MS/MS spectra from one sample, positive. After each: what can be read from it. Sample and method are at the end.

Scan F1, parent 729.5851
vs (60-100%): 184.073 [C5H15NO4P+]. m (5-25%): 185.075,337.274,339.288. w (0-5%): 97.099,109.100,121.100,125.001,135.119,146.982,153.126,166.062,184.009,186.082,193.194,249.252,294.309,307.299,308.294,338.277,340.289,392.211,392.296,542.490,543.499,544.497,587.547,589.548,590.554,591.571,666.482,667.488,726.558,727.512,727.565,729.589 [precursor].
ID: Lipid SM 36:2;O2 (C41H81N2O6P, [M+H]+); chains and positions are not fixed. RT 661 s.

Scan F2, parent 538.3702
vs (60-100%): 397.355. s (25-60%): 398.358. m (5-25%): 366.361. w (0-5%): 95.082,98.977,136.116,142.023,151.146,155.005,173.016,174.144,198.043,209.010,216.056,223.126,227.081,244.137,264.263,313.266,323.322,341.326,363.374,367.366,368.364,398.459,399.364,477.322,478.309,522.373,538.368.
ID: Not annotated. RT 514 s.

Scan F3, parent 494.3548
vs (60-100%): 322.343 [C22H44N+]. m (5-25%): 155.008,323.345,340.353 [C22H46NO+],341.356,420.317,476.342,494.354 [precursor]. w (0-5%): 98.982,142.025,184.070,198.049,324.350,421.320,477.348.
ID: Lipid LPE O-20:1 (C25H52NO6P, [M+H]+); chains and positions are not fixed. RT 478 s.

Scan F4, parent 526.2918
vs (60-100%): 385.272 [C25H37O3+]. s (25-60%): 386.275. m (5-25%): 91.053 [C7H7+],93.069 [C7H9+],95.086 [C7H11+],105.069 [C8H9+],107.084 [C8H11+],117.069 [C9H9+],119.085 [C9H11+],131.085 [C10H11+],133.098,145.100 [C11H13+],147.081 [C10H11O+],147.116 [C11H15+],159.114,387.282. w (0-5%): 98.982,106.071,109.099,121.101,129.069,135.114,141.069,149.134,159.080 [C11H11O+],161.098,161.131,169.100,171.117,173.131,175.150,183.115,184.072,337.275,354.276,361.279.
ID: Level 3: LPE 22:6 | C27H44NO7P | [M+H]+. RT 334 s.

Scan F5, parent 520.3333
vs (60-100%): 184.071 [C5H15NO4P+]. m (5-25%): 104.105,124.998,146.980,185.074,313.270 [C19H37O3+],314.272,459.243,520.332 [precursor]. w (0-5%): 105.107,109.099,163.015,166.060,186.076,194.999,207.999,258.108,337.271,338.273,433.222,443.249,460.244,461.247,473.195,502.325,518.312.
ID: Ion C26H51NO7P+, likely [M+H]+ of C26H50NO7P; structure open. RT 343 s.

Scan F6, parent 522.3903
vs (60-100%): 350.376 [C24H48N+]. s (25-60%): 351.382. m (5-25%): 104.106,155.010,184.072,352.387,368.388 [C24H50NO+],369.389,448.354 [C24H51NO4P+ (C3H6O2 lost)],504.377 [C27H55NO5P+ (H2O lost)],522.389 [precursor]. w (0-5%): 97.102,98.983,100.992,109.100,124.015,124.997,145.099,156.013,169.216,184.102,195.133,198.052,204.091,242.200,249.201,306.729,314.312,335.161,341.301,349.358,353.107,368.323,374.006,504.489,505.380.
ID: Level 3: C27H56NO6P | [M+H]+ | LPE O-22:1 or isomer. RT 535 s.

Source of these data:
Species: Homo sapiens
Instrument: maXis
Material: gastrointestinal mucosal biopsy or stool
Method: organic extract, maXis
Study: Human dataset
